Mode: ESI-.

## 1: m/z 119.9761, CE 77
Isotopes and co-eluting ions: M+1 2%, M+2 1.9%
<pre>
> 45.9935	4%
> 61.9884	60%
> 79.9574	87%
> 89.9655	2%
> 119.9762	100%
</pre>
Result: The ion is C2H2NO3S-. Estimated probability 0.99. It comes off at 47 s.

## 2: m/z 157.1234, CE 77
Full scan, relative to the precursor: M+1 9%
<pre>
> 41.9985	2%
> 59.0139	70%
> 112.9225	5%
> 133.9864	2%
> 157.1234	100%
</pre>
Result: Ion C9H17O2-, likely [M-H]- of C9H18O2; structure open. Estimated probability 0.98. It comes off at 55 s.
Peaks:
  157.1234: precursor
  59.0139: C2H3O2- (loss of C7H14)
Chance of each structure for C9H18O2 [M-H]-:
  0.17 Heptyl acetate, CCCCCCCOC(C)=O
  0.06 3-ethyl-3,4-dimethylpentanoic acid, CCC(C)(CC(=O)O)C(C)C
  0.05 3,5,5-trimethyl-hexanoic acid, CC(CC(=O)O)CC(C)(C)C
  0.72 none of these

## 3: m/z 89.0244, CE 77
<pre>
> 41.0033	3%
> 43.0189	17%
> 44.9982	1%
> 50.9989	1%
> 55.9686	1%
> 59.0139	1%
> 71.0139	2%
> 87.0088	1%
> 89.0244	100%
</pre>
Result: The ion is C3H5O3-. Estimated probability 1.00. It comes off at 53 s.
Peaks:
  89.0244: precursor
  71.0139: C3H3O2- (loss of H2O)
  59.0139: C2H3O2- (loss of CH2O)
  43.0189: C2H3O- (loss of CH2O2)
  41.0033: C2HO- (loss of CH4O2)

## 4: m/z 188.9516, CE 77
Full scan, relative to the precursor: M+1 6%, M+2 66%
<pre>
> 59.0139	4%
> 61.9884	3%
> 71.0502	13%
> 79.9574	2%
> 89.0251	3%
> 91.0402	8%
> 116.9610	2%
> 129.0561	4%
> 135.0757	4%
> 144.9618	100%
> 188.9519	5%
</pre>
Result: Ion C7H3Cl2O2-, likely [M-H]- of C7H4Cl2O2; structure open. Estimated probability 1.00. It comes off at 47 s.
Peaks:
  188.9519: precursor
  144.9618: C6H3Cl2- (loss of CO2)
Chance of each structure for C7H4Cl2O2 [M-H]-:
  0.44 2,4-Dichlorobenzoic acid, O=C(O)c1ccc(Cl)cc1Cl
  0.11 2,6-dichlorobenzoic acid, O=C(O)c1c(Cl)cccc1Cl
  0.06 3,4-dichlorobenzoic acid, O=C(O)c1ccc(Cl)c(Cl)c1
  0.06 2,5-dichlorobenzoic acid, O=C(O)c1cc(Cl)ccc1Cl
  0.04 2,3-dichlorobenzoic acid, O=C(O)c1cccc(Cl)c1Cl
  0.29 none of these

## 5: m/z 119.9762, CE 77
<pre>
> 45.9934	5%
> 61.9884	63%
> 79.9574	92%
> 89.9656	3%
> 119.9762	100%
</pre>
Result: The ion is C2H2NO3S-. Estimated probability 0.99. It comes off at 52 s.

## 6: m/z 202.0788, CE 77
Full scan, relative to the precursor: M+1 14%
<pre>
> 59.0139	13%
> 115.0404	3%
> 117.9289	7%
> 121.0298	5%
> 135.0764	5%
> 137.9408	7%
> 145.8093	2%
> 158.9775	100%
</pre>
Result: No annotation. It comes off at 56 s.

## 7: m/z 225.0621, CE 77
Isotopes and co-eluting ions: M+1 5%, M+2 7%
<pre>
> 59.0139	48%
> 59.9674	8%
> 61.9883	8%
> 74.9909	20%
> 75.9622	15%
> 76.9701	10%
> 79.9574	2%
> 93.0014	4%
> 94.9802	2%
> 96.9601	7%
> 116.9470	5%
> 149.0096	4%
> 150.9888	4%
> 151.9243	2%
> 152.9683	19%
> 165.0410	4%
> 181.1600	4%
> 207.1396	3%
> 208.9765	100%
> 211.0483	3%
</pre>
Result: No annotation. It comes off at 42 s.

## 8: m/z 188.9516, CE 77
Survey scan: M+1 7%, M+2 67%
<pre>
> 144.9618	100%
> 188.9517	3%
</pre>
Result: Ion C7H3Cl2O2-, likely [M-H]- of C7H4Cl2O2; structure open. Estimated probability 1.00. It comes off at 56 s.
Peaks:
  188.9517: precursor
  144.9618: C6H3Cl2- (loss of CO2)
Chance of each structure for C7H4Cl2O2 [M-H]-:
  0.49 2,4-Dichlorobenzoic acid, O=C(O)c1ccc(Cl)cc1Cl
  0.11 3,4-dichlorobenzoic acid, O=C(O)c1ccc(Cl)c(Cl)c1
  0.10 2,5-dichlorobenzoic acid, O=C(O)c1cc(Cl)ccc1Cl
  0.30 none of these

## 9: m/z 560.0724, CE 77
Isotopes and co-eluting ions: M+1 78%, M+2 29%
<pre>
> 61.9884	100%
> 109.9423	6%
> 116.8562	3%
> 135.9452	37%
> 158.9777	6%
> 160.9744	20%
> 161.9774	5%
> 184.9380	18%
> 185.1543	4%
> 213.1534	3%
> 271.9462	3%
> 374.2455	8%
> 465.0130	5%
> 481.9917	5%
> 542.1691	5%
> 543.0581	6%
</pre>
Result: No confident match or formula. It comes off at 38 s.

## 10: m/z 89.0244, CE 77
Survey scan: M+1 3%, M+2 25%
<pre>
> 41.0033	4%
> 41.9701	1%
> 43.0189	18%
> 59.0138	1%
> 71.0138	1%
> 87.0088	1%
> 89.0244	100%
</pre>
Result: The ion is C3H5O3-. Estimated probability 1.00. It comes off at 36 s.
Peaks:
  89.0244: precursor
  71.0138: C3H3O2- (loss of H2O)
  59.0138: C2H3O2- (loss of CH2O)
  43.0189: C2H3O- (loss of CH2O2)
  41.0033: C2HO- (loss of CH4O2)

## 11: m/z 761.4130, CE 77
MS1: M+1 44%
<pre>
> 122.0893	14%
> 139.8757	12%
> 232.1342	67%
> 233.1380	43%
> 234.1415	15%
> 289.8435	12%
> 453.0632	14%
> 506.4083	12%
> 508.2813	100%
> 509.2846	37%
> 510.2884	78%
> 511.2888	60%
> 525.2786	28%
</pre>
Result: Unassigned. It comes off at 36 s.

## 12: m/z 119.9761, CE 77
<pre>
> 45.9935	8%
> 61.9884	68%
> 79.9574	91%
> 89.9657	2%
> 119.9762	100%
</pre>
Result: The ion is C2H2NO3S-. Estimated probability 0.99. It comes off at 58 s.

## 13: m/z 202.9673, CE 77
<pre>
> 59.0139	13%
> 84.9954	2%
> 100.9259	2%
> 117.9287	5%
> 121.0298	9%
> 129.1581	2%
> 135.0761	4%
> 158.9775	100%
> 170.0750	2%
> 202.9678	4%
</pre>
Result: Ion C8H5Cl2O2-, likely [M-H]- of C8H6Cl2O2; structure open. Estimated probability 0.99. It comes off at 50 s.
Peaks:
  202.9678: precursor
  158.9775: C7H5Cl2- (loss of CO2)
  121.0298: C7H5O2- (loss of CCl2)
  59.0139: C2H3O2-

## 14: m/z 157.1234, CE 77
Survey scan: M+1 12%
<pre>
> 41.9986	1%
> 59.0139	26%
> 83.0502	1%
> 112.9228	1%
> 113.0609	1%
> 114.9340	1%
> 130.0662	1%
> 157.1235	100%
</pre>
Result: Ion C9H17O2-, likely [M-H]- of C9H18O2; structure open. Estimated probability 0.98. It comes off at 50 s.
Peaks:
  157.1235: precursor
  59.0139: C2H3O2- (loss of C7H14)

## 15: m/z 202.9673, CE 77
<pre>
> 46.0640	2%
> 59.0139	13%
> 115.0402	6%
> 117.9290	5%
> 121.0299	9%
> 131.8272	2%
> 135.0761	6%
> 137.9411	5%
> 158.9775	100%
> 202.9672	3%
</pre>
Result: Ion C8H5Cl2O2-, likely [M-H]- of C8H6Cl2O2; structure open. Estimated probability 0.98. It comes off at 55 s.
Peaks:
  202.9672: precursor
  158.9775: C7H5Cl2- (loss of CO2)
  121.0299: C7H5O2- (loss of CCl2)
  59.0139: C2H3O2-

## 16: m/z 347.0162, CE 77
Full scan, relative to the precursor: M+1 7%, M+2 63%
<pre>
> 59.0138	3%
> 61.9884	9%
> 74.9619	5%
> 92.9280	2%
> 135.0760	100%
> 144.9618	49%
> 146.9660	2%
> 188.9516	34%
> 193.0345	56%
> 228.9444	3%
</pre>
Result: No confident match or formula. It comes off at 53 s.

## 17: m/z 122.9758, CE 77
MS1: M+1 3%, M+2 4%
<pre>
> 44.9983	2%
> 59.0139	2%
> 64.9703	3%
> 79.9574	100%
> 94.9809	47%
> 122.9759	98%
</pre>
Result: Ion C2H3O4S-, likely [M-H]- of C2H4O4S; structure open. Class: Organic sulfonic acids and derivatives. Estimated probability 1.00. It comes off at 57 s.
Peaks:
  122.9759: precursor
  94.9809: CH3O3S- (loss of CO)
Chance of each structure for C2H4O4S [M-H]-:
  0.48 Sulfoacetaldehyde, O=CCS(=O)(=O)O
  0.04 oxirane-2-sulfonic acid, O=S(=O)(O)C1CO1
  0.48 none of these

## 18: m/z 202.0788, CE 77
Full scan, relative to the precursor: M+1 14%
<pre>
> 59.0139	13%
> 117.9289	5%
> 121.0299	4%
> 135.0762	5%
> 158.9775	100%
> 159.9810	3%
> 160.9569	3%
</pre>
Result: Not annotated. It comes off at 51 s.

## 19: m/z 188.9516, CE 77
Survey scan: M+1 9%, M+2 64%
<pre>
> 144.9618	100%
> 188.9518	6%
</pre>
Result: Ion C7H3Cl2O2-, likely [M-H]- of C7H4Cl2O2; structure open. Estimated probability 0.99. It comes off at 52 s.
Peaks:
  188.9518: precursor
  144.9618: C6H3Cl2- (loss of CO2)
Chance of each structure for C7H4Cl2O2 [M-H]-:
  0.39 2,4-Dichlorobenzoic acid, O=C(O)c1ccc(Cl)cc1Cl
  0.16 3,4-dichlorobenzoic acid, O=C(O)c1ccc(Cl)c(Cl)c1
  0.14 2,5-dichlorobenzoic acid, O=C(O)c1cc(Cl)ccc1Cl
  0.31 none of these

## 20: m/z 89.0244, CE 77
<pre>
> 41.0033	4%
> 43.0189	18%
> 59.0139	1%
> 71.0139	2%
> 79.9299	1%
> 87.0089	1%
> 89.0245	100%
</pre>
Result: The ion is C3H5O3-. Estimated probability 1.00. It comes off at 58 s.
Peaks:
  89.0245: precursor
  71.0139: C3H3O2- (loss of H2O)
  59.0139: C2H3O2- (loss of CH2O)
  43.0189: C2H3O- (loss of CH2O2)
  41.0033: C2HO- (loss of CH4O2)

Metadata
Species: Mus musculus
MS platform: Thermo orbitrap exploris 240
Preparation in this study: Cells extracted with cold methanol containing D8-Phe, chloroform/water partition, 10-kDa filtration of aqueous phase; HILIC (BEH Amide) Vanquish coupled to Orbitrap Exploris 240, negative mode.
Genotype: MBC knockout
Treatment: 13C-labelled BCAA (Leu, Ile, Val) tracer
Material: differentiated brown adipocytes
Time: 2 h
Sample: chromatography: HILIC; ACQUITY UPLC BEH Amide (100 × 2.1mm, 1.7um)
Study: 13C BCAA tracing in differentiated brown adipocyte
